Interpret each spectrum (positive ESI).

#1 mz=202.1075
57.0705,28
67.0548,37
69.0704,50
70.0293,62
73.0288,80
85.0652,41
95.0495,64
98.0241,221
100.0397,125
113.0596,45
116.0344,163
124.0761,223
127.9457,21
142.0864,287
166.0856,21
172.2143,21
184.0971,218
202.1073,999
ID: Ion formula C9H16NO4+; adduct and structure open. Observed at 5.2 min.
Annotated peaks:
202.1073 C9H16NO4+ (precursor)
184.0971 C9H14NO3+ loss of H2O
142.0864 C7H12NO2+ loss of C2H4O2
124.0761 C7H10NO+ loss of C2H6O3
116.0344 C4H6NO3+ loss of C5H10O
113.0596 C6H9O2+ loss of C3H7NO2
100.0397 C4H6NO2+ loss of C5H10O2
98.0241 C4H4NO2+ loss of C5H12O2
95.0495 C6H7O+ loss of C3H9NO3
85.0652 C5H9O+ loss of C4H7NO3
73.0288 C3H5O2+ loss of C6H11NO2
70.0293 C3H4NO+ loss of C6H12O3
69.0704 C5H9+ loss of C4H7NO4
67.0548 C5H7+ loss of C4H9NO4
57.0705 C4H9+ loss of C5H7NO4

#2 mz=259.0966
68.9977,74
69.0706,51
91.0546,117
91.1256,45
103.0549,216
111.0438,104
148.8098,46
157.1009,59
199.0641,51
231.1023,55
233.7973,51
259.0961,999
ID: Ion formula C15H15O4+; adduct and structure open. Observed at 5.3 min.
Annotated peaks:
259.0961 C15H15O4+ (precursor)
231.1023 C14H15O3+ loss of CO
157.1009 C12H13+ loss of C3H2O4
111.0438 C6H7O2+ loss of C9H8O2
103.0549 C8H7+ loss of C7H8O4
91.0546 C7H7+ loss of C8H8O4
69.0706 C5H9+ loss of C10H6O4
68.9977 C3HO2+ loss of C12H14O2

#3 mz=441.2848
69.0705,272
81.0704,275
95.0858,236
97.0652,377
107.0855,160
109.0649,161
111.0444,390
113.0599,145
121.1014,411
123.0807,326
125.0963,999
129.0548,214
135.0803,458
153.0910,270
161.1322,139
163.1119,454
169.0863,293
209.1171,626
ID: Ion formula C24H41O7+; adduct and structure open. Observed at 5.3 min.
Annotated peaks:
209.1171 C12H17O3+
169.0863 C9H13O3+
163.1119 C11H15O+
161.1322 C12H17+
153.0910 C9H13O2+
135.0803 C9H11O+
129.0548 C6H9O3+
125.0963 C8H13O+
123.0807 C8H11O+
121.1014 C9H13+
113.0599 C6H9O2+
111.0444 C6H7O2+
109.0649 C7H9O+
107.0855 C8H11+
97.0652 C6H9O+
95.0858 C7H11+
81.0704 C6H9+
69.0705 C5H9+

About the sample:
Listed for the study as a whole: Botrytis cinerea, Bacillus subtilis
Instrument: Q Exactive HF
Run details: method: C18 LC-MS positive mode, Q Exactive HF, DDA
Project: Botrytis-Bacillus - Interaction
Repository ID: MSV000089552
